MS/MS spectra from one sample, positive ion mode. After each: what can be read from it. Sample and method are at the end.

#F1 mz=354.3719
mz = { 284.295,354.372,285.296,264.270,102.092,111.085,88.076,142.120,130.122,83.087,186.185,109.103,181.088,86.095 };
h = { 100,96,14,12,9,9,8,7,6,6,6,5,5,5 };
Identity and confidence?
Ion C23H48NO+, likely [M+H]+ of C23H47NO; structure open. Estimated probability 0.93. Retention time: 10.3 min.
Possible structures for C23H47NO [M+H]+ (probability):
  N-(3-methylbutyl)octadecanamide, CCCCCCCCCCCCCCCCCC(=O)NCCC(C)C, p=0.11
  amylamine-C18:0, CCCCCCCCCCCCCCCCCC(=O)NCCCCC, p=0.08
  other, p=0.81
Assigned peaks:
  354.372: C23H48NO+ (precursor)
  284.295: C18H38NO+ (C5H10 lost)
  186.185: C11H24NO+
  130.122: C7H16NO+
  88.076: C4H10NO+

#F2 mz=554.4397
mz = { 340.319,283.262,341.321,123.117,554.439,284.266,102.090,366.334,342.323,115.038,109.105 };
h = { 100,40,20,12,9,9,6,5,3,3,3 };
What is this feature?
Ion formula C32H60NO6+; adduct and structure open. Estimated probability 0.96. Retention time: 8.6 min.
Assigned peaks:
  554.439: C32H60NO6+ (precursor)
  340.319: C21H42NO2+
  283.262: C18H35O2+
  123.117: C9H15+
  102.090: C5H12NO+

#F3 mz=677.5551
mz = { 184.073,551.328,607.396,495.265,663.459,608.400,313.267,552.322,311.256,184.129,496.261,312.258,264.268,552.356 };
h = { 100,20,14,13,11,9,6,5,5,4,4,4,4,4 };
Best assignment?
sphingomyelin; SM 32:0;O2; C37H77N2O6P; [M+H]+. Retention time: 8.2 min.
Assigned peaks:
  311.256: C19H35O3+
  264.268: C18H34N+

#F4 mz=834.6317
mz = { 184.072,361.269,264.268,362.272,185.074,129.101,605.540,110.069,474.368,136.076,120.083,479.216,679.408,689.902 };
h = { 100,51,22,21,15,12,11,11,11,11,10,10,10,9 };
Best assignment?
Formula only (level 4): ion C49H89NO7P+; adduct uncertain. Retention time: 13.4 min.
Assigned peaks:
  474.368: C26H53NO4P+
  264.268: C18H34N+
  136.076: C8H10NO+

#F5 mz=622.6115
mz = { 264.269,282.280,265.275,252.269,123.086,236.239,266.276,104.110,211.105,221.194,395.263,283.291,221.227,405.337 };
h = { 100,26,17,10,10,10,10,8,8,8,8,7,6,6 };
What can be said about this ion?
[M+H]+ of Cer 18:1;O2/22:0, C40H79NO3 (rule-based lipid annotation). Retention time: 10.6 min.
Assigned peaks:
  282.280: C18H36NO+
  264.269: C18H34N+
  221.227: C16H29+

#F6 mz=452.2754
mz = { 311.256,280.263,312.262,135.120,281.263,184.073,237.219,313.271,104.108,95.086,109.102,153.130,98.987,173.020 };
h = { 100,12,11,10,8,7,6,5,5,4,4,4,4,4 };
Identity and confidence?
Ion formula C21H43NO7P+; adduct and structure open. Estimated probability 0.99. Retention time: 6.3 min.
Assigned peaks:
  311.256: C19H35O3+
  280.263: C18H34NO+
  104.108: C5H14NO+
  95.086: C7H11+

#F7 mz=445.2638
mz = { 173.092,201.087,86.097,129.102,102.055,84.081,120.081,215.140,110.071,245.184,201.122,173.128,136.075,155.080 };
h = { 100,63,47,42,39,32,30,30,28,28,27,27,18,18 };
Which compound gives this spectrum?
Ion formula C20H37N4O7+; adduct and structure open. Possibly formed in the source. Estimated probability 0.92. Retention time: 3.5 min.
Assigned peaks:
  201.087: C8H13N2O4+
  173.128: C8H17N2O2+
  173.092: C7H13N2O3+
  136.075: C8H10NO+
  129.102: C6H13N2O+
  120.081: C8H10N+
  110.071: C5H8N3+
  102.055: C4H8NO2+
  86.097: C5H12N+
  84.081: C5H10N+

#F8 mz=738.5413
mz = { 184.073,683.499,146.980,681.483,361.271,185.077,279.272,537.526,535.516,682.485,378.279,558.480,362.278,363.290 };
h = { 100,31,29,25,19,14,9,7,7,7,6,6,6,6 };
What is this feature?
Ion C42H77NO7P+, likely [M+H]+ of C42H76NO7P; structure open. Estimated probability 0.90. Retention time: 9.6 min.
Assigned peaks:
  683.499: C39H72O7P+ (C3H5N lost)
  681.483: C39H70O7P+ (C3H7N lost)
  378.279: C26H36NO+
  363.290: C23H39O3+

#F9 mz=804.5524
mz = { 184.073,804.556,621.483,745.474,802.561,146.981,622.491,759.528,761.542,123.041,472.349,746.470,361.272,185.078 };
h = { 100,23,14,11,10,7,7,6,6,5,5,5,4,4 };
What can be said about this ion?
Ion C46H79NO8P+, likely [M+H]+ of C46H78NO8P; structure open. Likely class: Glycerophospholipids. Estimated probability 0.98. Retention time: 12.5 min.
Assigned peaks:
  804.556: C46H79NO8P+ (precursor)
  759.528: C45H76O7P+ (CH3NO lost)
  621.483: C34H70O7P+
  361.272: C23H37O3+

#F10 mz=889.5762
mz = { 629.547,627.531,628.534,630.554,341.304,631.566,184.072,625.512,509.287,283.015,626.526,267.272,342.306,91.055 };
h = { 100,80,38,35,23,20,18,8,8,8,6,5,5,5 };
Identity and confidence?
Ion C47H86O13P+, likely [M+H]+ of C47H85O13P; structure open. Estimated probability 0.92. Retention time: 8.2 min.
Assigned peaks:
  631.566: C41H75O4+
  629.547: C41H73O4+
  627.531: C41H71O4+
  509.287: C24H46O9P+
  341.304: C21H41O3+
  283.015: C15H8O4P+

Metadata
Source: Homo sapiens
MS platform: maXis
Extract: ethyl acetate and methanol
Material: sputum
Method: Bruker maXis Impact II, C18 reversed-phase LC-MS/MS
Clinical group: cystic fibrosis
Project: Longitudinal CF Sputum Samples
Accession: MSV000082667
